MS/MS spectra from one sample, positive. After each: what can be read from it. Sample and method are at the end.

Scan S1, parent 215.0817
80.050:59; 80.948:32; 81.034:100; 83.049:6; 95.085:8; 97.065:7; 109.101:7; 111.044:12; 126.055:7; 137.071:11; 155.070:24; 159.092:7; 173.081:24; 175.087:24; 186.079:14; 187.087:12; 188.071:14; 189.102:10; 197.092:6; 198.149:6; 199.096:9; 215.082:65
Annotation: The ion is C12H11N2O2+. tR 2.6 min.
Assigned peaks: 215.082: precursor | 188.071: C11H10NO2+ loss of HCN | 187.087: C11H11N2O+ loss of CO | 186.079: C11H10N2O+• | 159.092: C10H11N2+ loss of C2O2 | 126.055: C6H8NO2+ loss of C6H3N | 111.044: C6H7O2+ | 83.049: C5H7O+ | 81.034: C5H5O+ | 80.050: C5H6N+

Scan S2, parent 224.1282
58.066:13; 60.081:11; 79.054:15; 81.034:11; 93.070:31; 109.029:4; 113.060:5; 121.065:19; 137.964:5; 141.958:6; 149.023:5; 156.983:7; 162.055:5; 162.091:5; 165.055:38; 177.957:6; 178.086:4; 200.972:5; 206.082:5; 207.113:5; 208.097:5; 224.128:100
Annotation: The ion is C12H18NO3+. tR 2.7 min.
Assigned peaks: 224.128: precursor | 208.097: C11H14NO3+ loss of CH4 | 178.086: C10H12NO2+ loss of C2H6O | 165.055: C9H9O3+ loss of C3H9N | 162.091: C10H12NO+ loss of C2H6O2 | 162.055: C9H8NO2+ loss of C3H10O | 121.065: C8H9O+ | 113.060: C6H9O2+ | 109.029: C6H5O2+ | 93.070: C7H9+ | 81.034: C5H5O+ | 79.054: C6H7+ | 60.081: C3H10N+ | 58.066: C3H8N+

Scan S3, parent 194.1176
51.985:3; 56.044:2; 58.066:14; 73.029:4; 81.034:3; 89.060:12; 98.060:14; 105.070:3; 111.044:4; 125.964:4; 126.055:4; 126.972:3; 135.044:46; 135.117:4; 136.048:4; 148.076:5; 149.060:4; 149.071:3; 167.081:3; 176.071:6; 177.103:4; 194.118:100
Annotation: The ion is C11H16NO2+. tR 2.7 min.
Assigned peaks: 194.118: precursor | 149.060: C9H9O2+ loss of C2H7N | 148.076: C9H10NO+ loss of C2H6O | 135.117: C10H15+ loss of CHNO2 | 135.044: C8H7O2+ loss of C3H9N | 126.055: C6H8NO2+ loss of C5H8 | 111.044: C6H7O2+ loss of C5H9N | 105.070: C8H9+ loss of C3H7NO2 | 98.060: C5H8NO+ loss of C6H8O | 81.034: C5H5O+ | 73.029: C3H5O2+ | 58.066: C3H8N+
Possible structures (probability): (3-carboxyphenyl)methyl-trimethylazanium, C[N+](C)(C)Cc1cccc(C(=O)O)c1 as [M]+ 22% | (4-carboxyphenyl)methyl-trimethylazanium, C[N+](C)(C)Cc1ccc(C(=O)O)cc1 as [M]+ 15% | 1,3-Benzodioxolylbutanamine, CCC(N)Cc1ccc2c(c1)OCO2 as [M+H]+ 8% | C[N+](C)(C)Cc1ccc2c(c1)OCO2 as [M]+ (in silico) 3% | other 52%

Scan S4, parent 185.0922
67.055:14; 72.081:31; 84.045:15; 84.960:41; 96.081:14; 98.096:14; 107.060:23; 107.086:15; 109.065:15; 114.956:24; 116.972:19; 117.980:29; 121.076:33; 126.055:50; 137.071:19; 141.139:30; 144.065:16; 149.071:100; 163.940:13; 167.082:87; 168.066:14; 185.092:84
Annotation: C8H13N2O3+; most likely C8H12N2O3 as [M+H]+. No structure assigned. tR 2.7 min.
Assigned peaks: 185.092: precursor | 168.066: C8H10NO3+ loss of NH3 | 167.082: C8H11N2O2+ loss of H2O | 149.071: C8H9N2O+ loss of 2 H2O | 144.065: C6H10NO3+ loss of C2H3N | 137.071: C7H9N2O+ loss of CH4O2 | 126.055: C6H8NO2+ loss of C2H5NO | 121.076: C7H9N2+ loss of CH2O2 + H2O | 109.065: C7H9O+ loss of CH4N2O2 | 107.060: C6H7N2+ loss of C2H6O3 | 98.096: C6H12N+ loss of C2HNO3 | 96.081: C6H10N+ loss of C2H3NO3 | 84.045: C4H6NO+ | 72.081: C4H10N+ | 67.055: C5H7+
Possible structures for C8H12N2O3 [M+H]+ (probability): 4-pyrazin-2-ylbutane-1,2,3-triol, OCC(O)C(O)Cc1cnccn1 17% | 3-[3-(hydroxymethyl)pyrazin-2-yl]propane-1,2-diol, OCc1nccnc1CC(O)CO 3% | [5,6-bis(hydroxymethyl)-3-methylpyrazin-2-yl]methanol, Cc1nc(CO)c(CO)nc1CO 3% | other 77%

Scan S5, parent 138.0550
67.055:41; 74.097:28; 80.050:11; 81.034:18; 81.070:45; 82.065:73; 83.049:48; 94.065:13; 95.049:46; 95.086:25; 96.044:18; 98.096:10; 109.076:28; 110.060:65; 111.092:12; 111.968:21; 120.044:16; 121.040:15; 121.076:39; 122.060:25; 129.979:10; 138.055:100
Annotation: The ion is C7H8NO2+. tR 2.7 min.
Assigned peaks: 138.055: precursor | 120.044: C7H6NO+ loss of H2O | 110.060: C6H8NO+ loss of CO | 96.044: C5H6NO+ loss of C2H2O | 95.049: C6H7O+ loss of HNCO | 94.065: C6H8N+ loss of CO2 | 83.049: C5H7O+ loss of C2HNO | 82.065: C5H8N+ loss of C2O2 | 81.034: C5H5O+ loss of C2H3NO | 80.050: C5H6N+ loss of C2H2O2 | 67.055: C5H7+ loss of C2HNO2

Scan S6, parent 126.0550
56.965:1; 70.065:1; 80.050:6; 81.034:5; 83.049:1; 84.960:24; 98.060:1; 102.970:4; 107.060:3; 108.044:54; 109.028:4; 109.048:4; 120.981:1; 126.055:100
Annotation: C6H8NO2+; most likely C6H7NO2 as [M+H]+. No structure assigned. Class: Phenols. tR 2.7 min.
Assigned peaks: 126.055: precursor | 109.028: C6H5O2+ loss of NH3 | 108.044: C6H6NO+ loss of H2O | 81.034: C5H5O+ loss of CH3NO | 80.050: C5H6N+ loss of CH2O2
Possible structures for C6H7NO2 [M+H]+ (probability): 4-aminobenzene-1,3-diol, Nc1ccc(O)cc1O 6% | 4-Aminocatechol, Nc1ccc(O)c(O)c1 6% | 3-aminobenzene-1,2-diol, Nc1cccc(O)c1O 6% | 2-aminobenzene-1,3-diol, Nc1c(O)cccc1O 5% | aminohydroquinone, Nc1cc(O)ccc1O 4% | other 73%

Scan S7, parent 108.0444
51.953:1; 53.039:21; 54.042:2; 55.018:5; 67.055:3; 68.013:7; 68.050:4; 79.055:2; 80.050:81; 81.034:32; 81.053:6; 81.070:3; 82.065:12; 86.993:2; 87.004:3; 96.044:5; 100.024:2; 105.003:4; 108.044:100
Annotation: The ion is C6H6NO+. tR 2.8 min.
Assigned peaks: 108.044: precursor | 81.034: C5H5O+ loss of HCN | 80.050: C5H6N+ loss of CO | 68.013: C3H2NO+ loss of C3H4 | 55.018: C3H3O+ loss of C3H3N | 53.039: C4H5+ loss of C2HNO
Possible structures (probability): 3-amino-4-hydroxycyclohexa-2,5-dien-1-one, NC1=CC(=O)C=CC1O as [M+H-H2O]+ 18% | Pyridine-3-carbaldehyde, O=Cc1cccnc1 as [M+H]+ 5% | other 77%

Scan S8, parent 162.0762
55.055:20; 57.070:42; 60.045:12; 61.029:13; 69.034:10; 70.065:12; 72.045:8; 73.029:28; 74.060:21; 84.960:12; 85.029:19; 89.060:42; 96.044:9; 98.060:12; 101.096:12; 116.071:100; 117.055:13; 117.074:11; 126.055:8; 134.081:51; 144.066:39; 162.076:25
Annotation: The ion is C6H12NO4+. tR 2.8 min.
Assigned peaks: 162.076: precursor | 144.066: C6H10NO3+ loss of H2O | 134.081: C5H12NO3+ loss of CO | 126.055: C6H8NO2+ loss of 2 H2O | 117.055: C5H9O3+ loss of CH3NO | 116.071: C5H10NO2+ loss of CH2O2 | 98.060: C5H8NO+ loss of CH2O2 + H2O | 96.044: C5H6NO+ loss of CH6O3 | 89.060: C4H9O2+ loss of C2H3NO2 | 85.029: C4H5O2+ loss of C2H7NO2 | 74.060: C3H8NO+ loss of C3H4O3 | 73.029: C3H5O2+ loss of C3H7NO2 | 72.045: C3H6NO+ loss of C3H6O3 | 70.065: C4H8N+ loss of C2H4O4 | 69.034: C4H5O+ loss of C2H7NO3 | 61.029: C2H5O2+ | 60.045: C2H6NO+ | 57.070: C4H9+ | 55.055: C4H7+

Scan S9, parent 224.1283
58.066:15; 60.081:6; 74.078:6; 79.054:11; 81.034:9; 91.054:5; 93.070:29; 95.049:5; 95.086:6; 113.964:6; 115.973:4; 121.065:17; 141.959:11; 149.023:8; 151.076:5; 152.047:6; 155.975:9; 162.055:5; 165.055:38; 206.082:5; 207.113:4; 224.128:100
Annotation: The ion is C12H18NO3+. tR 2.8 min.
Assigned peaks: 224.128: precursor | 165.055: C9H9O3+ loss of C3H9N | 162.055: C9H8NO2+ loss of C3H10O | 152.047: C8H8O3+• | 151.076: C9H11O2+ loss of C3H7NO | 121.065: C8H9O+ | 95.086: C7H11+ | 95.049: C6H7O+ | 93.070: C7H9+ | 91.054: C7H7+ | 81.034: C5H5O+ | 79.054: C6H7+ | 60.081: C3H10N+ | 58.066: C3H8N+

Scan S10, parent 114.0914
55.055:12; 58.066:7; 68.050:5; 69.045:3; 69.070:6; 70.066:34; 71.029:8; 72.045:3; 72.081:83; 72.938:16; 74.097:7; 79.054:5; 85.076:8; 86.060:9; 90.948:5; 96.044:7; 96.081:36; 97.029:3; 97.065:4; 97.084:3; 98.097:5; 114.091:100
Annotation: The ion is C6H12NO+. tR 2.8 min.
Assigned peaks: 114.091: precursor | 97.065: C6H9O+ loss of NH3 | 96.081: C6H10N+ loss of H2O | 86.060: C4H8NO+ loss of C2H4 | 79.054: C6H7+ loss of H2O + NH3 | 72.081: C4H10N+ loss of C2H2O | 70.066: C4H8N+ loss of C2H4O | 69.070: C5H9+ loss of CH3NO | 68.050: C4H6N+ loss of C2H6O | 58.066: C3H8N+ loss of C3H4O | 55.055: C4H7+ loss of C2H5NO

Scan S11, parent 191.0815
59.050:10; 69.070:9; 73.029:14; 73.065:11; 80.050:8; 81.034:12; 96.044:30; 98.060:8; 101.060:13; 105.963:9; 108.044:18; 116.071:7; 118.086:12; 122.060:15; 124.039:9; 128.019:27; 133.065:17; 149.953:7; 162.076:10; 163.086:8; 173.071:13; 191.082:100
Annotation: The ion is C10H11N2O2+. tR 2.9 min.
Assigned peaks: 191.082: precursor | 173.071: C10H9N2O+ loss of H2O | 163.086: C9H11N2O+ loss of CO | 133.065: C9H9O+ loss of CH2N2O | 124.039: C6H6NO2+ loss of C4H5N | 122.060: C7H8NO+ loss of C3H3NO | 108.044: C6H6NO+ loss of C4H5NO | 98.060: C5H8NO+ loss of C5H3NO | 96.044: C5H6NO+ loss of C5H5NO | 81.034: C5H5O+ | 80.050: C5H6N+ | 73.029: C3H5O2+ | 59.050: C3H7O+

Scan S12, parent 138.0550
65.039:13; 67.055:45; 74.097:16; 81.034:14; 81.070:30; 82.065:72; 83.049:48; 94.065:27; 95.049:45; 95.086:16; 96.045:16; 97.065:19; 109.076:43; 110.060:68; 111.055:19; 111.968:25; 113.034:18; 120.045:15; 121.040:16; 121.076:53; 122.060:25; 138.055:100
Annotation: The ion is C7H8NO2+. tR 2.9 min.
Assigned peaks: 138.055: precursor | 120.045: C7H6NO+ loss of H2O | 110.060: C6H8NO+ loss of CO | 96.045: C5H6NO+ loss of C2H2O | 95.049: C6H7O+ loss of HNCO | 94.065: C6H8N+ loss of CO2 | 83.049: C5H7O+ loss of C2HNO | 82.065: C5H8N+ loss of C2O2 | 81.034: C5H5O+ loss of C2H3NO | 67.055: C5H7+ loss of C2HNO2 | 65.039: C5H5+ loss of C2H3NO2

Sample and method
Acquired on: Q Exactive
Run type: blank
Method: solvent blank
